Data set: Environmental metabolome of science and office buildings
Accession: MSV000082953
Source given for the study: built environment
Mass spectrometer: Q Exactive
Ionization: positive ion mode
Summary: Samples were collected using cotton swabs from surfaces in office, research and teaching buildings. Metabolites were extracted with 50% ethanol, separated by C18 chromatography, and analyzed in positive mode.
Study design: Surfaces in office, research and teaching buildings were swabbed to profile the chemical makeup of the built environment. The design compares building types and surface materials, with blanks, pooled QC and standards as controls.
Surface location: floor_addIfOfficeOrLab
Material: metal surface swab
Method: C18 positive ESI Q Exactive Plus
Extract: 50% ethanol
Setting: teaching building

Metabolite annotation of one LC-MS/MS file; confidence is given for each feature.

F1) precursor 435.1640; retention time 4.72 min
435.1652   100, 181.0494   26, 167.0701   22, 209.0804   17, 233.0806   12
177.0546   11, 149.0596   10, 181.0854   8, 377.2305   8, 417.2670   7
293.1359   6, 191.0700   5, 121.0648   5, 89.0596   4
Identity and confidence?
Tentative composition C22H27O9+. Another ion of the same compound would help confirm this. Estimated probability 0.61.
Peak formulas, by exact mass: 435.1652: precursor; 233.0806: C13H13O4+; 209.0804: C11H13O4+; 191.0700: C11H11O3+; 181.0854: C10H13O3+; 181.0494: C9H9O4+; 177.0546: C10H9O3+; 167.0701: C9H11O3+; 149.0596: C9H9O2+; 121.0648: C8H9O+; 89.0596: C4H9O2+

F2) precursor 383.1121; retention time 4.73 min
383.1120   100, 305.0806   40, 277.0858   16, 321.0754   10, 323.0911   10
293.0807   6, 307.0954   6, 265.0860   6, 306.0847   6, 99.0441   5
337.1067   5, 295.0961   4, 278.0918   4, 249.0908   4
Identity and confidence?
Composition C21H19O7+; not identified further. Estimated probability 1.00.
Peak formulas, by exact mass: 383.1120: precursor; 337.1067: C20H17O5+ (CH2O2 lost); 323.0911: C19H15O5+ (C2H4O2 lost); 321.0754: C19H13O5+ (C2H6O2 lost); 307.0954: C19H15O4+ (C2H4O3 lost); 305.0806: C19H13O4+ (C2H6O3 lost); 295.0961: C18H15O4+ (C3H4O3 lost); 293.0807: C18H13O4+ (C3H6O3 lost); 277.0858: C18H13O3+ (C3H6O4 lost); 265.0860: C17H13O3+ (C4H6O4 lost); 249.0908: C17H13O2+ (C4H6O5 lost); 99.0441: C5H7O2+

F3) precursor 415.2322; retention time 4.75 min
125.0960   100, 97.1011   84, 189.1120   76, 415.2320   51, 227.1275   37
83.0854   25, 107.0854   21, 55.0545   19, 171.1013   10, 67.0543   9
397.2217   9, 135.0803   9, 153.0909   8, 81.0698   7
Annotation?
Composition C21H35O8+; not identified further. Estimated probability 0.94.
Peak formulas, by exact mass: 415.2320: precursor; 397.2217: C21H33O7+ (H2O lost); 227.1275: C12H19O4+ (C9H16O4 lost); 189.1120: C9H17O4+; 171.1013: C9H15O3+; 153.0909: C9H13O2+; 135.0803: C9H11O+; 125.0960: C8H13O+; 107.0854: C8H11+; 97.1011: C7H13+; 83.0854: C6H11+; 81.0698: C6H9+; 67.0543: C5H7+; 55.0545: C4H7+
